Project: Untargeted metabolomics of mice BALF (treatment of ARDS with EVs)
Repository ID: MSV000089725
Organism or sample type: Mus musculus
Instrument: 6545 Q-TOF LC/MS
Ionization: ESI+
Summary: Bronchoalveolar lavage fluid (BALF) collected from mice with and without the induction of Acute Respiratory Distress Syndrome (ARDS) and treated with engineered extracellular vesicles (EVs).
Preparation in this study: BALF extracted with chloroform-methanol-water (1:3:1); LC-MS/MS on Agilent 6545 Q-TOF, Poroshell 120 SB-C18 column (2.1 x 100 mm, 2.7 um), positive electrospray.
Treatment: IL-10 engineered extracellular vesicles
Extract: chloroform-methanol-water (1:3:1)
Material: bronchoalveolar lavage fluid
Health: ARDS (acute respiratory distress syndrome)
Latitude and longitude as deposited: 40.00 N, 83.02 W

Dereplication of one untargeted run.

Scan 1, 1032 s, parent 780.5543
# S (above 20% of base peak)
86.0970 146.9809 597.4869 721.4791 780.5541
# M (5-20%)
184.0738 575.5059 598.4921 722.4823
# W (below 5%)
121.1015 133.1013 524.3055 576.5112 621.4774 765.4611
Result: Ion C42H80NNaO8P+, likely [M+Na]+ of C42H80NO8P; structure open. Class: Glycerophospholipids. Confidence 0.94.
Peak assignments: m/z 780.5541 C42H80NNaO8P+ precursor; m/z 721.4791 C39H71NaO8P+; m/z 146.9809 C2H5NaO4P+; m/z 133.1013 C10H13+; m/z 121.1015 C9H13+; m/z 86.0970 C5H12N+

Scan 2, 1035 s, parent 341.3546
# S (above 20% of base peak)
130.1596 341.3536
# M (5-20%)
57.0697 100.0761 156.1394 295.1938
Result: Ion C21H45N2O+, likely [M+H]+ of C21H44N2O; structure open. Class: Organic carbonic acids and derivatives. Confidence 0.98.
Chance of each structure for C21H44N2O [M+H]+: 1,1-dibutyl-3-dodecylurea, CCCCCCCCCCCCNC(=O)N(CCCC)CCCC, p=48%; something else, p=52%
Peak assignments: m/z 341.3536 C21H45N2O+ precursor; m/z 156.1394 C9H18NO+; m/z 130.1596 C8H20N+; m/z 100.0761 C5H10NO+; m/z 57.0697 C4H9+

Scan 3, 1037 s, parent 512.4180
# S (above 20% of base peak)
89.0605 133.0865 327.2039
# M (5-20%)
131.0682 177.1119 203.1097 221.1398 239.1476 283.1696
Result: Ion C26H58NO8+, likely [M+NH4]+ of C26H54O8; structure open. Confidence 0.93.
Chance of each structure for C26H54O8 [M+NH4]+: Dodecylheptaglycol, CCCCCCCCCCCCOCCOCCOCCOCCOCCOCCOCCO, p=30%; CCCCCCCCCCC(C)OCCOCCOCCOCCOCCOCCOCCO (in silico), p=5%; something else, p=65%
Peak assignments: m/z 327.2039 C14H31O8+; m/z 239.1476 C10H23O6+; m/z 221.1398 C10H21O5+; m/z 177.1119 C8H17O4+; m/z 133.0865 C6H13O3+; m/z 89.0605 C4H9O2+

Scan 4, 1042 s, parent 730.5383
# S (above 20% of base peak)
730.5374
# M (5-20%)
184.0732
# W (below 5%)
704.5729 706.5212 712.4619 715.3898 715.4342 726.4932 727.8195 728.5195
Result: PC 32:2, C40H76NO8P, [M+H]+; phosphatidylcholine by its class-specific fragments.
Peak assignments: m/z 730.5374 C40H77NO8P+ precursor; m/z 184.0732 C5H15NO4P+

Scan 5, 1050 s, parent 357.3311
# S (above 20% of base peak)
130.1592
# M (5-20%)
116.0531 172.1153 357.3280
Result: Ion C21H45N2S+, likely [M+H]+ of C21H44N2S; structure open. Confidence 0.96.
Chance of each structure for C21H44N2S [M+H]+: CCCCCCCCCCCCNC(=S)N(CCCC)CCCC (in silico), p=22%; something else, p=78%
Peak assignments: m/z 357.3280 C21H45N2S+ precursor; m/z 172.1153 C9H18NS+; m/z 130.1592 C8H20N+; m/z 116.0531 C5H10NS+

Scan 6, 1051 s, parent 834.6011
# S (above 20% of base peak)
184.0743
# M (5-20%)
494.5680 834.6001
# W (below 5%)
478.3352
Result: PC 40:6, C48H84NO8P, [M+H]+; phosphatidylcholine by its class-specific fragments.
Peak assignments: m/z 834.6001 C48H85NO8P+ precursor; m/z 494.5680 C34H72N+; m/z 184.0743 C5H15NO4P+

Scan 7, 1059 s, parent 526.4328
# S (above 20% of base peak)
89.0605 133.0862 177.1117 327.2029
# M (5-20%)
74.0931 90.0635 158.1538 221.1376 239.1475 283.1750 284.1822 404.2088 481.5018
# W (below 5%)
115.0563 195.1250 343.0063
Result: Ion C27H60NO8+, likely [M+NH4]+ of C27H56O8; structure open. Class: Organooxygen compounds. Confidence 0.96.
Chance of each structure for C27H56O8 [M+NH4]+: CCCCCCCCCCCCCOCCOCCOCCOCCOCCOCCOCCO, p=19%; CCCCCCCCCCCC(C)OCCOCCOCCOCCOCCOCCOCCO (in silico), p=10%; something else, p=71%
Peak assignments: m/z 327.2029 C14H31O8+; m/z 283.1750 C12H27O7+; m/z 239.1475 C10H23O6+; m/z 195.1250 C8H19O5+; m/z 158.1538 C9H20NO+

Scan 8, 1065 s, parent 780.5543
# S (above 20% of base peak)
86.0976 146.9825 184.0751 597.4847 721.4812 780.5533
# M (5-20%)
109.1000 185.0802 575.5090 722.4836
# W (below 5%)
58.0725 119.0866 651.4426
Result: Ion formula C42H80NNaO8P+; adduct and structure open. Class: Glycerophospholipids. Confidence 0.99.
Peak assignments: m/z 780.5533 C42H80NNaO8P+ precursor; m/z 721.4812 C39H71NaO8P+; m/z 651.4426 C35H65NaO7P+; m/z 146.9825 C2H5NaO4P+; m/z 119.0866 C9H11+; m/z 86.0976 C5H12N+

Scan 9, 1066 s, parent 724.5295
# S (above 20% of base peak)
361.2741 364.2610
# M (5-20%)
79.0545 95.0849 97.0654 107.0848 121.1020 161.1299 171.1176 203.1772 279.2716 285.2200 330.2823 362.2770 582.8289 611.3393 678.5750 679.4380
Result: Ion formula C41H75NO7P+; adduct and structure open. Class: Glycerophospholipids. Confidence 0.99.
Peak assignments: m/z 364.2610 C18H39NO4P+; m/z 361.2741 C23H37O3+; m/z 330.2823 C22H36NO+; m/z 285.2200 C20H29O+; m/z 171.1176 C13H15+; m/z 121.1020 C9H13+; m/z 107.0848 C8H11+; m/z 97.0654 C6H9O+; m/z 95.0849 C7H11+; m/z 79.0545 C6H7+

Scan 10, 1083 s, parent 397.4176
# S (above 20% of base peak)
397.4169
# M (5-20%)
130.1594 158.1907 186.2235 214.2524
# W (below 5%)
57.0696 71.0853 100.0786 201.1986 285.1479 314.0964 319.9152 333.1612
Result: Ion C25H53N2O+, likely [M+H]+ of C25H52N2O; structure open. Class: Organic carbonic acids and derivatives. Confidence 0.96.
Chance of each structure for C25H52N2O [M+H]+: 1-decyl-3-tetradecylurea, CCCCCCCCCCCCCCNC(=O)NCCCCCCCCCC, p=30%; 1,3-didodecylurea, CCCCCCCCCCCCNC(=O)NCCCCCCCCCCCC, p=26%; something else, p=44%
Peak assignments: m/z 397.4169 C25H53N2O+ precursor; m/z 214.2524 C14H32N+; m/z 186.2235 C12H28N+; m/z 158.1907 C10H24N+; m/z 130.1594 C8H20N+; m/z 71.0853 C5H11+; m/z 57.0696 C4H9+
